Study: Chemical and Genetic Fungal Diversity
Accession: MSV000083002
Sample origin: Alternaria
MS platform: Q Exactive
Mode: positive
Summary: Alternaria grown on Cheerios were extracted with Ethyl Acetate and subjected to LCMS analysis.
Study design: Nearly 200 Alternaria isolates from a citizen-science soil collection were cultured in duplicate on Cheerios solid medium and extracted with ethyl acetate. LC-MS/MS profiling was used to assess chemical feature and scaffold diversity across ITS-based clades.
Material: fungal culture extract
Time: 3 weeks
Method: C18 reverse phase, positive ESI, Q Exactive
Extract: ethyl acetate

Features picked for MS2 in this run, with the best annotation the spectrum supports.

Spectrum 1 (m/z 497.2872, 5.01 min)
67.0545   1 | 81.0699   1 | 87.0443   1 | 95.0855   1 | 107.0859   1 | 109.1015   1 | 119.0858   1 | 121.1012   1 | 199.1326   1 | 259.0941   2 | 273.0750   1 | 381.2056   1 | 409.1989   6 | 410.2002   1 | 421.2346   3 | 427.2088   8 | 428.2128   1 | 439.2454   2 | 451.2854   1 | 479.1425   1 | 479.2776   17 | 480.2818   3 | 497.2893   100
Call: C28H42NaO6+; most likely C28H42O6 as [M+Na]+. No structure assigned. Estimated probability 0.97.
Peaks: 81.0699 = C6H9+; 95.0855 = C7H11+; 199.1326 = C11H19O3+; 259.0941 = C13H16NaO4+; 409.1989 = C23H30NaO5+; 421.2346 = C25H34NaO4+; 427.2088 = C23H32NaO6+; 439.2454 = C25H36NaO5+; 479.2776 = C28H40NaO5+; 497.2893 = C28H42NaO6+ (precursor)

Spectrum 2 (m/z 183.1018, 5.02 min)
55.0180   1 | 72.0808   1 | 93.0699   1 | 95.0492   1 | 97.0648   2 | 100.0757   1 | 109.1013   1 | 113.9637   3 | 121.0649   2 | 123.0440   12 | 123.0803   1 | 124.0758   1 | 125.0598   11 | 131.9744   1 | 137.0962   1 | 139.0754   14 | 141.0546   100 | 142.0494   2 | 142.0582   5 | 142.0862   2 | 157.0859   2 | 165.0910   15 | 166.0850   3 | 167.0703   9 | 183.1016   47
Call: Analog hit: 2-Methyl-5-(prop-1-en-2-yl)cyclohex-3-enone | C=C(C)C1C=CC(C)C(=O)C1 | [M+H]+ | delta +31.9898 | +O2. Likely C10H14O3, observed as [M+H]+. Reads as two more oxygens. Treat the relationship as a lead only.
Peaks: 93.0699 = C7H9+; 95.0492 = C6H7O+; 109.1013 = C8H13+; 123.0440 = C7H7O2+; 123.0803 = C8H11O+; 125.0598 = C7H9O2+; 139.0754 = C8H11O2+; 141.0546 = C7H9O3+; 165.0910 = C10H13O2+; 183.1016 = C10H15O3+ (precursor)

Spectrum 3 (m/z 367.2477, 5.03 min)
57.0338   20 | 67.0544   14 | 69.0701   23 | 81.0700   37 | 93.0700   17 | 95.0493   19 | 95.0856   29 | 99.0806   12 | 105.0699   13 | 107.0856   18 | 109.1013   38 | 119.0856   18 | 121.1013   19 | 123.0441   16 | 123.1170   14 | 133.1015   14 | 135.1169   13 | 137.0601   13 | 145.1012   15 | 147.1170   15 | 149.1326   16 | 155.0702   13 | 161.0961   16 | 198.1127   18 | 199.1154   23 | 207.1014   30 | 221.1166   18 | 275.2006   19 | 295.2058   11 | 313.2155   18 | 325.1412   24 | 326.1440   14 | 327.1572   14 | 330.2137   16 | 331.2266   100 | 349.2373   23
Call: Composition C21H35O5+; not identified further. Estimated probability 1.00.
Peaks: 57.0338 = C3H5O+; 67.0544 = C5H7+; 69.0701 = C5H9+; 81.0700 = C6H9+; 93.0700 = C7H9+; 95.0493 = C6H7O+; 95.0856 = C7H11+; 99.0806 = C6H11O+; 105.0699 = C8H9+; 107.0856 = C8H11+; 109.1013 = C8H13+; 119.0856 = C9H11+; 123.0441 = C7H7O2+; 123.1170 = C9H15+; 133.1015 = C10H13+; 135.1169 = C10H15+; 137.0601 = C8H9O2+; 145.1012 = C11H13+; 147.1170 = C11H15+; 149.1326 = C11H17+; 155.0702 = C8H11O3+; 161.0961 = C11H13O+; 207.1014 = C12H15O3+; 221.1166 = C13H17O3+; 275.2006 = C18H27O2+; 295.2058 = C21H27O+; 313.2155 = C21H29O2+; 331.2266 = C21H31O3+; 349.2373 = C21H33O4+

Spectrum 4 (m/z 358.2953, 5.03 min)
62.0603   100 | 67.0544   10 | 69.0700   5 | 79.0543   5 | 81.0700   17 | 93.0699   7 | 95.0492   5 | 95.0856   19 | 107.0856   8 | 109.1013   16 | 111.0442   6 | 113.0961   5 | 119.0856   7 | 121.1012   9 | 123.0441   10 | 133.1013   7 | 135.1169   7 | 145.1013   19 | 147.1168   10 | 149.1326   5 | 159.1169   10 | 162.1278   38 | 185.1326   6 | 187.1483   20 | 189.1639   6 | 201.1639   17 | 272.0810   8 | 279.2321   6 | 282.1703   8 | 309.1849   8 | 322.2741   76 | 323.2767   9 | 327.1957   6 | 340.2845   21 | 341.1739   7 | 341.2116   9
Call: Composition C20H40NO4+; not identified further. Estimated probability 0.99.
Peaks: 62.0603 = C2H8NO+; 67.0544 = C5H7+; 69.0700 = C5H9+; 79.0543 = C6H7+; 81.0700 = C6H9+; 93.0699 = C7H9+; 95.0492 = C6H7O+; 95.0856 = C7H11+; 107.0856 = C8H11+; 109.1013 = C8H13+; 111.0442 = C6H7O2+; 113.0961 = C7H13O+; 119.0856 = C9H11+; 123.0441 = C7H7O2+; 133.1013 = C10H13+; 135.1169 = C10H15+; 145.1013 = C11H13+; 147.1168 = C11H15+; 149.1326 = C11H17+; 159.1169 = C12H15+; 162.1278 = C11H16N+; 185.1326 = C14H17+; 187.1483 = C14H19+; 189.1639 = C14H21+; 279.2321 = C18H31O2+; 322.2741 = C20H36NO2+; 340.2845 = C20H38NO3+

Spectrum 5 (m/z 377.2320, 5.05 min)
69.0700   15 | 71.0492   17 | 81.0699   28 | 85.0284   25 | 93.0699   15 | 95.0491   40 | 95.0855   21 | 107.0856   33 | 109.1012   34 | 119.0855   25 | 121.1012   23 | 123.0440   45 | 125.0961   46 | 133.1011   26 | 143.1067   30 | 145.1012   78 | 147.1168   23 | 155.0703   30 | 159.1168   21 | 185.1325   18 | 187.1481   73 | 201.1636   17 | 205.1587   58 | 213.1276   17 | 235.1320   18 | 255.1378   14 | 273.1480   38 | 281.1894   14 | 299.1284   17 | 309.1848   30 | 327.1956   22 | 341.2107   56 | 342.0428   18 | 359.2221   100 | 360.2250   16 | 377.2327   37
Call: Composition C22H33O5+; not identified further. Likely class: Prenol lipids. Estimated probability 1.00.
Peaks: 69.0700 = C5H9+; 71.0492 = C4H7O+; 81.0699 = C6H9+; 85.0284 = C4H5O2+; 93.0699 = C7H9+; 95.0491 = C6H7O+; 95.0855 = C7H11+; 107.0856 = C8H11+; 109.1012 = C8H13+; 119.0855 = C9H11+; 123.0440 = C7H7O2+; 125.0961 = C8H13O+; 133.1011 = C10H13+; 143.1067 = C8H15O2+; 145.1012 = C11H13+; 147.1168 = C11H15+; 155.0703 = C8H11O3+; 159.1168 = C12H15+; 185.1325 = C14H17+; 187.1481 = C14H19+; 201.1636 = C15H21+; 205.1587 = C14H21O+; 213.1276 = C15H17O+; 273.1480 = C17H21O3+; 281.1894 = C20H25O+; 309.1848 = C21H25O2+; 327.1956 = C21H27O3+; 341.2107 = C22H29O3+; 359.2221 = C22H31O4+; 377.2327 = C22H33O5+ (precursor)
